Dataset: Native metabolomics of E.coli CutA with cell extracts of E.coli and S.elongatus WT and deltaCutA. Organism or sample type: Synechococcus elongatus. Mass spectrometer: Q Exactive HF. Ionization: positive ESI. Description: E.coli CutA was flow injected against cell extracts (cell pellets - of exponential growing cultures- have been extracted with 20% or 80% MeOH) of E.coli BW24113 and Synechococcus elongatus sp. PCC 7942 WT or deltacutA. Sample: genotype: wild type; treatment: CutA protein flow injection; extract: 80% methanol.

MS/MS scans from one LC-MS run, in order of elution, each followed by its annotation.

{"spectrum": 1, "precursor": 311.2585, "z": "1+", "rt_sec": 852, "m_z": [55.055,57.034,57.071,67.055,69.071,71.086,79.055,81.071,83.086,93.071,95.086,97.065,97.102,107.086,109.102,111.081,111.117,121.102,123.117,135.117,149.133,311.258], "intensity": [0.551,0.469,0.349,0.452,1.000,0.166,0.147,0.675,0.781,0.287,0.534,0.115,0.439,0.205,0.202,0.077,0.097,0.346,0.127,0.280,0.110,0.528], "annotation": ["C4H7+","C3H5O+","C4H9+","C5H7+","C5H9+","C5H11+","C6H7+","C6H9+","C6H11+","C7H9+","C7H11+","C6H9O+","C7H13+","C8H11+","C8H13+","C7H11O+","C8H15+","C9H13+ (C10H22O3 lost)","C9H15+ (C10H20O3 lost)","C10H15+ (C9H20O3 lost)","C11H17+ (C8H18O3 lost)","precursor"]}
ID: Composition C19H35O3+; not identified further. Likely class: Glycerolipids.

{"spectrum": 2, "precursor": 565.4837, "z": "1+", "rt_sec": 852, "m_z": [55.055,57.034,57.071,67.055,69.071,71.086,79.055,81.071,83.086,93.070,95.086,97.102,107.086,109.102,111.117,121.102,123.117,135.117,149.133,219.211,237.222,311.259], "intensity": [0.462,0.171,0.393,0.505,0.889,0.225,0.159,1.000,0.731,0.353,0.754,0.615,0.235,0.429,0.179,0.521,0.233,0.405,0.272,0.174,0.201,0.581], "annotation": ["C4H7+","C3H5O+","C4H9+","C5H7+","C5H9+","C5H11+","C6H7+","C6H9+","C6H11+","C7H9+","C7H11+","C7H13+","C8H11+","C8H13+","C8H15+","C9H13+","C9H15+","C10H15+","C11H17+","","C16H29O+","C19H35O3+"]}
ID: C35H65O5+; most likely C35H64O5 as [M+H]+. No structure assigned. Likely class: Glycerolipids.

{"spectrum": 3, "precursor": 547.4732, "z": "1+", "rt_sec": 852, "m_z": [55.055,57.071,67.055,69.071,71.086,79.055,81.071,83.086,93.071,95.086,97.102,107.086,109.102,111.117,121.102,123.117,135.117,137.133,149.133,219.211,237.221,547.473], "intensity": [0.620,0.236,0.611,0.951,0.089,0.294,1.000,0.777,0.306,0.909,0.495,0.222,0.315,0.102,0.552,0.170,0.363,0.178,0.130,0.093,0.133,0.352], "annotation": ["C4H7+","C4H9+","C5H7+","C5H9+","C5H11+","C6H7+","C6H9+","C6H11+","C7H9+","C7H11+","C7H13+","C8H11+","C8H13+","C8H15+","C9H13+","C9H15+","C10H15+","C10H17+","C11H17+","","","precursor"]}
ID: Composition C35H63O4+; not identified further. Likely class: Glycerolipids.

{"spectrum": 4, "precursor": 171.1495, "z": "1+", "rt_sec": 854, "m_z": [55.055,72.045,83.086,89.072,171.150], "intensity": [0.107,0.946,0.272,1.000,0.874], "annotation": ["C4H7+ (C5H12N2O lost)","C3H6NO+ (C6H13N lost)","C6H11+ (C3H8N2O lost)","C3H9N2O+ (C6H10 lost)","precursor"]}
ID: C9H19N2O+; most likely C9H18N2O as [M+H]+. No structure assigned.
Structure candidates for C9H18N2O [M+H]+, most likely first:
3-Cyclohexyl-1,1-dimethylurea, CN(C)C(=O)NC1CCCCC1 (28%)
not listed (72%)

{"spectrum": 5, "precursor": 199.1809, "z": "1+", "rt_sec": 854, "m_z": [72.045,74.097,83.086,100.076,199.181], "intensity": [0.069,1.000,0.063,0.273,0.234], "annotation": ["C3H6NO+ (C8H17N lost)","C4H12N+ (C7H11NO lost)","C6H11+ (C5H12N2O lost)","C5H10NO+ (C6H13N lost)","precursor"]}
ID: C11H23N2O+; most likely C11H22N2O as [M+H]+. No structure assigned. Likely class: Organic carbonic acids and derivatives.
Structure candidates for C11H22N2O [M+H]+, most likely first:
3-cyclohexyl-1,1-diethylurea, CCN(CC)C(=O)NC1CCCCC1 (20%)
not listed (80%)

{"spectrum": 6, "precursor": 285.2428, "z": "1+", "rt_sec": 855, "m_z": [55.055,57.034,57.071,67.055,69.071,71.086,81.071,83.086,85.102,89.060,95.086,97.102,103.076,109.102,111.117,123.117,211.206,229.216,285.243], "intensity": [0.091,0.448,1.000,0.134,0.218,0.754,0.204,0.139,0.400,0.085,0.401,0.087,0.052,0.165,0.057,0.068,0.076,0.104,0.536], "annotation": ["C4H7+","C3H5O+","C4H9+","C5H7+","C5H9+","C5H11+","C6H9+","C6H11+","C6H13+","","C7H11+ (C10H22O3 lost)","C7H13+ (C10H20O3 lost)","C5H11O2+ (C12H22O lost)","C8H13+ (C9H20O3 lost)","C8H15+ (C9H18O3 lost)","C9H15+ (C8H18O3 lost)","C14H27O+ (C3H6O2 lost)","","precursor"]}
ID: Composition C17H33O3+; not identified further. Likely class: Glycerolipids.

{"spectrum": 7, "precursor": 716.5247, "z": "1+", "rt_sec": 857, "m_z": [55.055,57.034,57.071,67.055,69.071,79.055,81.071,83.086,93.070,95.086,97.102,107.086,109.102,111.117,121.102,123.117,135.117,149.133,283.227,311.259,519.442,575.504], "intensity": [0.367,0.146,0.205,0.500,0.832,0.157,0.640,0.631,0.269,0.676,0.424,0.179,0.414,0.146,0.442,0.148,0.382,0.177,0.934,1.000,0.456,0.573], "annotation": ["C4H7+","C3H5O+","C4H9+","C5H7+","C5H9+","C6H7+","C6H9+","C6H11+","C7H9+","C7H11+","C7H13+","C8H11+","C8H13+","C8H15+","C9H13+","C9H15+","C10H15+","C11H17+","","","",""]}
ID: Level 3: PE 34:2 | C39H74NO8P | [M+H]+.

{"spectrum": 8, "precursor": 519.4417, "z": "1+", "rt_sec": 857, "m_z": [55.055,57.071,67.055,69.071,79.055,81.071,83.086,93.071,95.086,97.065,97.102,107.086,109.102,111.081,111.117,121.102,123.117,135.117,137.133,149.133,191.179,519.442], "intensity": [0.599,0.177,0.642,1.000,0.266,0.831,0.645,0.372,0.806,0.084,0.390,0.260,0.509,0.096,0.112,0.513,0.208,0.373,0.079,0.135,0.098,0.296], "annotation": ["C4H7+","C4H9+","C5H7+","C5H9+","C6H7+","C6H9+","C6H11+","C7H9+","C7H11+","C6H9O+","C7H13+","C8H11+","C8H13+","C7H11O+","C8H15+","C9H13+","C9H15+","C10H15+","C10H17+","C11H17+","C14H23+","precursor"]}
ID: Composition C33H59O4+; not identified further. Likely class: Glycerolipids.

{"spectrum": 9, "precursor": 311.2585, "z": "1+", "rt_sec": 857, "m_z": [55.055,57.034,57.071,67.055,69.071,71.086,79.055,81.071,83.086,93.070,95.086,97.065,97.102,107.086,109.102,111.081,111.117,121.102,123.117,135.117,149.133,311.258], "intensity": [0.592,0.508,0.311,0.437,1.000,0.156,0.156,0.587,0.696,0.244,0.482,0.094,0.403,0.184,0.191,0.088,0.090,0.301,0.095,0.249,0.096,0.554], "annotation": ["C4H7+","C3H5O+","C4H9+","C5H7+","C5H9+","C5H11+","C6H7+","C6H9+","C6H11+","C7H9+","C7H11+","C6H9O+","C7H13+","C8H11+","C8H13+","C7H11O+","C8H15+","C9H13+ (C10H22O3 lost)","C9H15+ (C10H20O3 lost)","C10H15+ (C9H20O3 lost)","C11H17+ (C8H18O3 lost)","precursor"]}
ID: Composition C19H35O3+; not identified further. Likely class: Glycerolipids.

{"spectrum": 10, "precursor": 171.1495, "z": "1+", "rt_sec": 860, "m_z": [55.055,72.045,83.086,89.072,100.112,171.150], "intensity": [0.113,0.954,0.222,1.000,0.063,0.825], "annotation": ["C4H7+ (C5H12N2O lost)","C3H6NO+ (C6H13N lost)","C6H11+ (C3H8N2O lost)","C3H9N2O+ (C6H10 lost)","C6H14N+ (C3H5NO lost)","precursor"]}
ID: C9H19N2O+; most likely C9H18N2O as [M+H]+. No structure assigned.
Structure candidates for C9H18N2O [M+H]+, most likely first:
3-Cyclohexyl-1,1-dimethylurea, CN(C)C(=O)NC1CCCCC1 (28%)
not listed (72%)

{"spectrum": 11, "precursor": 199.1809, "z": "1+", "rt_sec": 860, "m_z": [72.045,74.097,83.086,100.076,199.180], "intensity": [0.057,1.000,0.069,0.299,0.185], "annotation": ["C3H6NO+ (C8H17N lost)","C4H12N+ (C7H11NO lost)","C6H11+ (C5H12N2O lost)","C5H10NO+ (C6H13N lost)","precursor"]}
ID: C11H23N2O+; most likely C11H22N2O as [M+H]+. No structure assigned. Likely class: Organic carbonic acids and derivatives.
Structure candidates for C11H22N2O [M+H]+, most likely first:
3-cyclohexyl-1,1-diethylurea, CCN(CC)C(=O)NC1CCCCC1 (20%)
not listed (80%)

{"spectrum": 12, "precursor": 283.2271, "z": "1+", "rt_sec": 862, "m_z": [55.055,57.034,57.071,67.055,69.071,71.086,79.055,81.071,83.086,93.071,95.086,97.065,97.102,107.086,109.102,111.081,121.102,123.117,135.117,149.133,191.180,283.227], "intensity": [0.518,0.499,0.236,0.428,1.000,0.111,0.176,0.427,0.613,0.281,0.431,0.137,0.335,0.194,0.399,0.094,0.387,0.090,0.275,0.094,0.099,0.503], "annotation": ["C4H7+","C3H5O+","C4H9+","C5H7+","C5H9+","C5H11+","C6H7+","C6H9+","C6H11+","C7H9+ (C10H22O3 lost)","C7H11+ (C10H20O3 lost)","C6H9O+ (C11H22O2 lost)","C7H13+ (C10H18O3 lost)","C8H11+ (C9H20O3 lost)","C8H13+ (C9H18O3 lost)","C7H11O+ (C10H20O2 lost)","C9H13+ (C8H18O3 lost)","C9H15+ (C8H16O3 lost)","C10H15+ (C7H16O3 lost)","C11H17+ (C6H14O3 lost)","C14H23+ (C3H8O3 lost)","precursor"]}
ID: Composition C17H31O3+; not identified further. Likely class: Glycerolipids.

{"spectrum": 13, "precursor": 311.2584, "z": "1+", "rt_sec": 863, "m_z": [55.055,57.034,57.071,67.055,69.071,71.086,79.055,81.071,83.086,93.070,95.086,97.065,97.102,107.086,109.102,111.081,111.117,121.102,123.117,135.117,149.133,311.258], "intensity": [0.562,0.509,0.329,0.437,1.000,0.170,0.163,0.580,0.698,0.263,0.550,0.109,0.461,0.173,0.219,0.088,0.102,0.389,0.127,0.265,0.108,0.658], "annotation": ["C4H7+","C3H5O+","C4H9+","C5H7+","C5H9+","C5H11+","C6H7+","C6H9+","C6H11+","C7H9+","C7H11+","C6H9O+","C7H13+","C8H11+","C8H13+","C7H11O+","C8H15+","C9H13+ (C10H22O3 lost)","C9H15+ (C10H20O3 lost)","C10H15+ (C9H20O3 lost)","C11H17+ (C8H18O3 lost)","precursor"]}
ID: Composition C19H35O3+; not identified further. Likely class: Glycerolipids.

{"spectrum": 14, "precursor": 199.1809, "z": "1+", "rt_sec": 865, "m_z": [72.045,74.097,83.086,100.076,199.181], "intensity": [0.074,1.000,0.065,0.319,0.222], "annotation": ["C3H6NO+ (C8H17N lost)","C4H12N+ (C7H11NO lost)","C6H11+ (C5H12N2O lost)","C5H10NO+ (C6H13N lost)","precursor"]}
ID: C11H23N2O+; most likely C11H22N2O as [M+H]+. No structure assigned. Likely class: Organic carbonic acids and derivatives.
Structure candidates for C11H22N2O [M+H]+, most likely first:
3-cyclohexyl-1,1-diethylurea, CCN(CC)C(=O)NC1CCCCC1 (20%)
not listed (80%)

{"spectrum": 15, "precursor": 716.5242, "z": "1+", "rt_sec": 867, "m_z": [55.055,57.071,67.055,69.071,79.055,81.071,83.086,93.071,95.086,97.102,107.086,109.102,111.117,121.102,123.117,135.117,149.133,237.221,283.228,311.258,519.444,575.504], "intensity": [0.347,0.210,0.522,0.782,0.150,0.741,0.686,0.250,0.739,0.383,0.161,0.364,0.161,0.371,0.172,0.320,0.144,0.140,0.501,0.551,0.261,1.000], "annotation": ["C4H7+","C4H9+","C5H7+","C5H9+","C6H7+","C6H9+","C6H11+","C7H9+","C7H11+","C7H13+","C8H11+","C8H13+","C8H15+","C9H13+","C9H15+","C10H15+","C11H17+","","C17H31O3+","","C33H59O4+ (C6H16NO4P lost)",""]}
ID: phosphatidylethanolamine; PE 34:2; C39H74NO8P; [M+H]+.

{"spectrum": 16, "precursor": 199.1808, "z": "1+", "rt_sec": 871, "m_z": [72.045,74.097,83.086,100.076,157.065,199.181], "intensity": [0.051,1.000,0.092,0.289,0.050,0.208], "annotation": ["C3H6NO+ (C8H17N lost)","C4H12N+ (C7H11NO lost)","C6H11+ (C5H12N2O lost)","C5H10NO+ (C6H13N lost)","","precursor"]}
ID: C11H23N2O+; most likely C11H22N2O as [M+H]+. No structure assigned. Likely class: Organic carbonic acids and derivatives.
Structure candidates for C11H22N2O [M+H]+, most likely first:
3-cyclohexyl-1,1-diethylurea, CCN(CC)C(=O)NC1CCCCC1 (20%)
not listed (80%)

{"spectrum": 17, "precursor": 716.5228, "z": "1+", "rt_sec": 872, "m_z": [55.055,57.071,67.055,69.071,71.086,79.055,81.071,83.086,93.070,95.086,97.102,107.086,109.102,111.117,121.102,123.117,135.117,149.133,218.052,237.222,311.258,575.504], "intensity": [0.274,0.144,0.405,0.535,0.094,0.092,0.510,0.442,0.163,0.489,0.255,0.126,0.277,0.115,0.280,0.130,0.219,0.083,0.120,0.085,0.139,1.000], "annotation": ["C4H7+","C4H9+","C5H7+","C5H9+","C5H11+","C6H7+","C6H9+","C6H11+","C7H9+","C7H11+","C7H13+","C8H11+","C8H13+","C8H15+","C9H13+","C9H15+","C10H15+","C11H17+","","C16H29O+","",""]}
ID: Level 3: PE 34:2 | C39H74NO8P | [M+H]+.

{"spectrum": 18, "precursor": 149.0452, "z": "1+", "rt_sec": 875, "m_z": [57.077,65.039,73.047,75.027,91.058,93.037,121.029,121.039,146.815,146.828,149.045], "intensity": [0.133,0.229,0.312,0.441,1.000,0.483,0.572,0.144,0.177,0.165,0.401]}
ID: Unassigned.

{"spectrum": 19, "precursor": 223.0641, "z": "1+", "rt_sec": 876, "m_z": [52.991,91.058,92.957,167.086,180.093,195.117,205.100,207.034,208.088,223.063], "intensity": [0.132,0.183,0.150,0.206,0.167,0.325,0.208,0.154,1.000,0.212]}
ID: Not annotated.

{"spectrum": 20, "precursor": 199.1809, "z": "1+", "rt_sec": 877, "m_z": [72.045,74.097,83.086,100.076,199.181], "intensity": [0.049,1.000,0.059,0.328,0.239], "annotation": ["C3H6NO+ (C8H17N lost)","C4H12N+ (C7H11NO lost)","C6H11+ (C5H12N2O lost)","C5H10NO+ (C6H13N lost)","precursor"]}
ID: C11H23N2O+; most likely C11H22N2O as [M+H]+. No structure assigned. Likely class: Organic carbonic acids and derivatives.
Structure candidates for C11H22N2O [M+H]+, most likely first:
3-cyclohexyl-1,1-diethylurea, CCN(CC)C(=O)NC1CCCCC1 (20%)
not listed (80%)

{"spectrum": 21, "precursor": 716.5233, "z": "1+", "rt_sec": 878, "m_z": [55.055,57.071,67.055,69.071,71.086,79.055,81.071,83.086,93.070,95.086,97.102,107.086,109.102,111.117,121.102,123.117,135.117,149.133,265.253,280.264,311.258,575.505], "intensity": [0.298,0.120,0.338,0.518,0.060,0.111,0.495,0.380,0.138,0.475,0.217,0.107,0.196,0.111,0.265,0.087,0.206,0.079,0.069,0.101,0.073,1.000], "annotation": ["C4H7+","C4H9+","C5H7+","C5H9+","C5H11+","C6H7+","C6H9+","C6H11+","C7H9+","C7H11+","C7H13+","C8H11+","C8H13+","C8H15+","C9H13+","C9H15+","C10H15+","C11H17+","","","","C37H67O4+ (C2H8NO4P lost)"]}
ID: Lipid: PE 34:2 (C39H74NO8P, [M+H]+).

{"spectrum": 22, "precursor": 467.3529, "z": "1+", "rt_sec": 878, "m_z": [55.055,57.071,67.055,69.071,71.086,81.071,83.086,95.086,97.102,109.102,111.117,123.117,171.081,187.076,199.076,213.092,217.906,223.112,225.091,226.099,241.123,253.123], "intensity": [0.110,0.191,0.083,0.317,0.155,1.000,0.237,0.371,0.207,0.212,0.116,0.111,0.130,0.433,0.124,0.157,0.113,0.249,0.097,0.101,0.572,0.109], "annotation": ["C4H7+","C4H9+","C5H7+","C5H9+","C5H11+","C6H9+","C6H11+","C7H11+","C7H13+","C8H13+","C8H15+","C9H15+","C12H11O+","C12H11O2+","C13H11O2+","C14H13O2+","","C16H15O+","","C15H14O2+•","C16H17O2+","C17H17O2+"]}
ID: Composition C31H47O3+; not identified further. Likely class: Prenol lipids.

{"spectrum": 23, "precursor": 241.1228, "z": "1+", "rt_sec": 878, "m_z": [81.070,147.044,155.086,157.065,159.044,167.087,171.081,180.093,181.101,183.081,185.060,195.117,197.096,199.076,199.112,205.102,208.089,212.083,213.092,223.112,226.099,241.123], "intensity": [0.046,0.058,0.059,0.170,0.039,0.046,0.240,0.046,0.087,0.126,0.045,0.165,0.053,0.213,0.105,0.048,0.188,0.055,0.230,0.470,0.333,1.000], "annotation": ["C6H9+ (C10H8O2 lost)","C9H7O2+ (C7H10 lost)","C12H11+ (C4H6O2 lost)","C11H9O+ (C5H8O lost)","C10H7O2+ (C6H10 lost)","C13H11+ (C3H6O2 lost)","C12H11O+ (C4H6O lost)","","C14H13+ (C2H4O2 lost)","C13H11O+ (C3H6O lost)","C12H9O2+ (C4H8 lost)","C15H15+ (CH2O2 lost)","C14H13O+ (C2H4O lost)","C13H11O2+ (C3H6 lost)","C14H15O+ (C2H2O lost)","C16H13+ (2 H2O lost)","C15H12O+•","","C14H13O2+ (C2H4 lost)","C16H15O+ (H2O lost)","C15H14O2+•","precursor"]}
ID: Composition C16H17O2+; not identified further.

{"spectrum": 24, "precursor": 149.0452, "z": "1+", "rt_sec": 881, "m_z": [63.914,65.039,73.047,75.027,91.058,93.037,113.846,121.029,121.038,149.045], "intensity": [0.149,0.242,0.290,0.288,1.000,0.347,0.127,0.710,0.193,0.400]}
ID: Not annotated.

{"spectrum": 25, "precursor": 171.1495, "z": "1+", "rt_sec": 882, "m_z": [55.055,72.045,83.086,89.072,171.150], "intensity": [0.111,0.914,0.236,1.000,0.806], "annotation": ["C4H7+ (C5H12N2O lost)","C3H6NO+ (C6H13N lost)","C6H11+ (C3H8N2O lost)","C3H9N2O+ (C6H10 lost)","precursor"]}
ID: C9H19N2O+; most likely C9H18N2O as [M+H]+. No structure assigned.
Structure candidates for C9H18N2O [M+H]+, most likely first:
3-Cyclohexyl-1,1-dimethylurea, CN(C)C(=O)NC1CCCCC1 (28%)
not listed (72%)
